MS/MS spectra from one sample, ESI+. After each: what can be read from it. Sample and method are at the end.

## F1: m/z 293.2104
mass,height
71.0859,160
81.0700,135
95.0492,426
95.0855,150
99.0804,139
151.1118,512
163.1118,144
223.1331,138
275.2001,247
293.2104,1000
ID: Ion formula C18H29O3+; adduct and structure open. Confidence 1.00. RT = 244 s.
Annotated peaks: 71.0859 C5H11+ | 81.0700 C6H9+ | 95.0492 C6H7O+ | 95.0855 C7H11+ | 99.0804 C6H11O+ | 151.1118 C10H15O+ | 163.1118 C11H15O+ | 223.1331 C13H19O3+ | 275.2001 C18H27O2+ | 293.2104 C18H29O3+ (precursor)

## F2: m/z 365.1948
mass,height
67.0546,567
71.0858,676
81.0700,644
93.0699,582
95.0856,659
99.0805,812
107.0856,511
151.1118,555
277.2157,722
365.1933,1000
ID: Likely formula C20H28O6 ([M+H]+, ion C20H29O6+). Confidence 0.72. RT = 239 s.
Annotated peaks: 67.0546 C5H7+ | 71.0858 C5H11+ | 81.0700 C6H9+ | 93.0699 C7H9+ | 95.0856 C7H11+ | 99.0805 C6H11O+ | 107.0856 C8H11+ | 151.1118 C10H15O+ | 277.2157 C18H29O2+ | 365.1933 C20H29O6+ (precursor)

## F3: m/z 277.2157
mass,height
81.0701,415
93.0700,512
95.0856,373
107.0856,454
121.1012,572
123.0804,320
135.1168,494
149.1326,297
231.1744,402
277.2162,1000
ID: Ion formula C18H29O2+; adduct and structure open. Confidence 1.00. RT = 242 s.
Annotated peaks: 81.0701 C6H9+ | 93.0700 C7H9+ | 95.0856 C7H11+ | 107.0856 C8H11+ | 123.0804 C8H11O+ | 135.1168 C10H15+ | 149.1326 C11H17+ | 231.1744 C16H23O+ | 277.2162 C18H29O2+ (precursor)

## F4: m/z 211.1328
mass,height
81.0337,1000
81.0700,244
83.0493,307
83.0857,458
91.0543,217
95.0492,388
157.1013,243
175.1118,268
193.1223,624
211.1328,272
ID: Ion formula C12H19O3+; adduct and structure open. Confidence 1.00. RT = 244 s.
Annotated peaks: 81.0337 C5H5O+ | 81.0700 C6H9+ | 83.0493 C5H7O+ | 83.0857 C6H11+ | 91.0543 C7H7+ | 95.0492 C6H7O+ | 157.1013 C12H13+ | 175.1118 C12H15O+ | 193.1223 C12H17O2+ | 211.1328 C12H19O3+ (precursor)

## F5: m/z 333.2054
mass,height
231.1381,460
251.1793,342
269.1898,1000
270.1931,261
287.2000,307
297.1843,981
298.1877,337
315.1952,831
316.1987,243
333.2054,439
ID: Ion formula C20H29O4+; adduct and structure open. Confidence 1.00. RT = 236 s.
Annotated peaks: 231.1381 C15H19O2+ | 251.1793 C19H23+ | 269.1898 C19H25O+ | 287.2000 C19H27O2+ | 297.1843 C20H25O2+ | 315.1952 C20H27O3+ | 333.2054 C20H29O4+ (precursor)

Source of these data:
Organism or sample type: Mus musculus
Acquired on: Q Exactive
Preparation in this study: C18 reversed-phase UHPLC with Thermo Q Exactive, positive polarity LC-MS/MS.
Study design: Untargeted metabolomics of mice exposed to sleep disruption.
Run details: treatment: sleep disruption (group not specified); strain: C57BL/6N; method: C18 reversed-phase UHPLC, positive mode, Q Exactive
Study: ONR MouseStudy
Keywords: Sleep disruption
MassIVE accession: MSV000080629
